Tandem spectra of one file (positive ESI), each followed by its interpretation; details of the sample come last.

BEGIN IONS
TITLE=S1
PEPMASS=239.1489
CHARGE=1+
73.0288 12 C3H5O2+ (C7H18O4 lost)
84.9598 14
89.0598 100 C4H9O2+ (C6H14O4 lost)
133.0861 43 C6H13O3+ (C4H10O3 lost)
155.9743 5
195.1233 21 C8H19O5+ (C2H4O lost)
END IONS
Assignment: Ion formula C10H23O6+; adduct and structure open. Likely class: Organooxygen compounds. May be an in-source fragment. Estimated probability 1.00. Retention time: 4 s.

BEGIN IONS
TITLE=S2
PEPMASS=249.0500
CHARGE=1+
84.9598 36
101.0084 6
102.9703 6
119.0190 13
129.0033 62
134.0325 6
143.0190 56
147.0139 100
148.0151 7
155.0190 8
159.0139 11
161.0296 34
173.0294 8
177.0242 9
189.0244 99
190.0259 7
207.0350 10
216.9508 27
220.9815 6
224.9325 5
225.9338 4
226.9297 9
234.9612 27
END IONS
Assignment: Unknown. Retention time: 17 s.

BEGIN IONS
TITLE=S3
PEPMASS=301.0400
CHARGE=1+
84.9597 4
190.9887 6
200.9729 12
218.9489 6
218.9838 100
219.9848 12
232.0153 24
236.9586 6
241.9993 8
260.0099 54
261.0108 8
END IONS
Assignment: Not annotated. Retention time: 18 s.

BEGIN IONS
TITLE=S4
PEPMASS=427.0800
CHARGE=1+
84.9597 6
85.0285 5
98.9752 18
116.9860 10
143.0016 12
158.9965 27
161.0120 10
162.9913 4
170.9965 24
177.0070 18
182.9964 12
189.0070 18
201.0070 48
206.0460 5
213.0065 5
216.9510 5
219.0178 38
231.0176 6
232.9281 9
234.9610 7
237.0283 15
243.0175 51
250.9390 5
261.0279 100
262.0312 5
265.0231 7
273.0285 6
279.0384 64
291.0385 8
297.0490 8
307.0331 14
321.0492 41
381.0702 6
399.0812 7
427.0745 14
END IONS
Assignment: Not annotated. Retention time: 18 s.

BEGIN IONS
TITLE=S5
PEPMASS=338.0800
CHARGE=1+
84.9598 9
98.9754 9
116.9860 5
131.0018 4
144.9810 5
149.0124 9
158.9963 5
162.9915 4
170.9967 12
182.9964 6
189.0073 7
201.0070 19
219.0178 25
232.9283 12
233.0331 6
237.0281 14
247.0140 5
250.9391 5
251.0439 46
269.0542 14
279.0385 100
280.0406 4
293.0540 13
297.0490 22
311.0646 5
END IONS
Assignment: Unassigned. Retention time: 20 s.

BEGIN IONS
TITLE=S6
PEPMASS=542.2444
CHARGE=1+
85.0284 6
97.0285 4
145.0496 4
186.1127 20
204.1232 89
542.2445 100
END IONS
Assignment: Unknown. Retention time: 23 s.

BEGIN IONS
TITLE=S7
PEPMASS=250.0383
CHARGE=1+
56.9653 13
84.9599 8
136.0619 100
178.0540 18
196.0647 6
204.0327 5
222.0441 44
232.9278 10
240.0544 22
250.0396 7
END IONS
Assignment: Not annotated. Retention time: 29 s.

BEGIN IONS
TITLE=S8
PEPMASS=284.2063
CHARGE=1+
73.0288 20 C3H5O2+
84.9598 6
89.0598 100 C4H9O2+ (C8H21NO4 lost)
133.0860 68 C6H13O3+ (C6H17NO3 lost)
151.0971 7 C6H15O4+ (C6H15NO2 lost)
177.1118 6
237.9299 6
239.1489 65 C10H23O6+ (C2H7N lost)
END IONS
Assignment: Ion C12H30NO6+, likely [M+NH4]+ of C12H26O6; structure open. Likely class: Organooxygen compounds. Estimated probability 0.92. Retention time: 36 s.
Possible structures for C12H26O6 [M+NH4]+ (probability): 3,6,9,12,15-Pentaoxaheptadecan-1-ol, CCOCCOCCOCCOCCOCCO: 54%; not listed: 46%

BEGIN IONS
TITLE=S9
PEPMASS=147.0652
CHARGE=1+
53.0391 6 C4H5+ (C2H6O4 lost)
55.0184 7 C3H3O+ (C3H8O3 lost)
55.0548 9 C4H7+ (C2H4O4 lost)
57.0340 10 C3H5O+ (C3H6O3 lost)
61.0289 10 C2H5O2+ (C4H6O2 lost)
69.0338 100 C4H5O+ (C2H6O3 lost)
71.0494 17 C4H7O+ (C2H4O3 lost)
73.0288 7 C3H5O2+ (C3H6O2 lost)
81.0336 11 C5H5O+ (CH6O3 lost)
83.0493 38 C5H7O+ (CH2O2 + H2O lost)
84.0445 10
84.9597 11
85.0285 44 C4H5O2+ (C2H6O2 lost)
87.0443 10 C4H7O2+ (C2H4O2 lost)
88.9526 30
97.0077 17
100.1121 33
101.1156 7
103.0391 42 C4H7O3+ (C2H4O lost)
105.9545 6
106.9630 6
111.0439 16 C6H7O2+ (2 H2O lost)
120.0236 8
122.0193 8
123.0227 5
123.9645 26
124.0150 54
129.0545 9 C6H9O3+ (H2O lost)
142.0258 8
147.0652 91 precursor
END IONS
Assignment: Ion formula C6H11O4+; adduct and structure open. Estimated probability 1.00. Retention time: 40 s.
Possible structures (probability): Isosorbide, OC1COC2C(O)COC12 as [M+H]+: 21%; 1,5-anhydro-glucitol, OCC1OCC(O)C(O)C1O as [M+H-H2O]+: 8%; Arabino-2-deoxyhexose, OCC1OC(O)CC(O)C1O as [M+H-H2O]+: 7%; 2-[(1R)-1,2-dihydroxyethyl]oxolane-3,4-diol, OCC(O)C1OCC(O)C1O as [M+H-H2O]+: 5%; 5-[(1R)-1,2-dihydroxyethyl]oxolane-2,4-diol, OCC(O)C1OC(O)CC1O as [M+H-H2O]+: 3%; not listed: 56%

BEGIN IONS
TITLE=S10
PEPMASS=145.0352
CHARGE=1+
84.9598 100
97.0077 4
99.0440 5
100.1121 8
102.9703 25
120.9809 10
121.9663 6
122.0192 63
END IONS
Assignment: Unassigned. Retention time: 43 s.

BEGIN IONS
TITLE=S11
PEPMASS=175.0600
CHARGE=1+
55.0548 25 C4H7+ (C3H4O5 lost)
57.0340 24 C3H5O+ (C4H6O4 lost)
61.0290 14 C2H5O2+ (C5H6O3 lost)
69.0338 100 C4H5O+ (C3H6O4 lost)
71.0495 13 C4H7O+ (C3H4O4 lost)
73.0288 6 C3H5O2+ (C4H6O3 lost)
74.9312 8
81.0337 16 C5H5O+ (C2H6O4 lost)
83.0493 77 C5H7O+ (C2H4O4 lost)
84.9601 5
85.0285 37 C4H5O2+ (C3H6O3 lost)
87.0442 41 C4H7O2+ (C3H4O3 lost)
92.9005 21
97.0077 16
99.0442 20 C5H7O2+ (C2H4O3 lost)
103.0390 20 C4H7O3+ (C3H4O2 lost)
106.9919 33
111.0440 35 C6H7O2+ (CH2O2 + H2O lost)
125.0025 81
126.9557 17
129.0546 38 C6H9O3+ (CH2O2 lost)
133.9267 31
144.9669 5
147.0652 50 C6H11O4+ (CO lost)
151.9375 77
151.9594 4
158.0025 22
175.0605 12 precursor
END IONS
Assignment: Ion formula C7H11O5+; adduct and structure open. Estimated probability 0.99. Retention time: 47 s.
Possible structures (probability): O=COC1COC2C(O)COC12 as [M+H]+: 29%; O=COC(CO)C1OCC(O)C1O as [M+H-H2O]+: 6%; [2-(3,4-dihydroxyoxolan-2-yl)-2-hydroxyethyl] formate, O=COCC(O)C1OCC(O)C1O as [M+H-H2O]+: 3%; not listed: 62%

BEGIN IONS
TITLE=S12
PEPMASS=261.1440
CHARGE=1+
84.0445 34 C4H6NO+ (C7H15NO4 lost)
84.9597 11
86.0965 100 C5H12N+ (C6H9NO5 lost)
130.0500 14 C5H8NO3+ (C6H13NO2 lost)
132.1020 57 C6H14NO2+ (C5H7NO3 lost)
170.1178 5 C9H16NO2+ (C2H5NO3 lost)
198.1127 15 C10H16NO3+ (CH5NO2 lost)
237.9078 12
244.1178 13 C11H18NO5+ (NH3 lost)
261.1445 8 precursor
END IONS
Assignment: C11H20N2O5, seen as [M+H]+. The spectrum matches gamma-Glutamylleucine, CC(C)CC(NC(=O)CCC(N)C(=O)O)C(=O)O (MSI level 2). Regioisomers cannot be ruled out by MS2. Belongs to Carboxylic acids and derivatives. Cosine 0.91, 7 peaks. Retention time: 49 s.

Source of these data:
Source given for the study: environmental samples
MS platform: Q Exactive
Preparation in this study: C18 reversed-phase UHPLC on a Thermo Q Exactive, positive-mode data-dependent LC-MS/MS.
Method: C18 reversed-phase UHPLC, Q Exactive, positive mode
Data set: EMP 500 Metabolomics
Keywords: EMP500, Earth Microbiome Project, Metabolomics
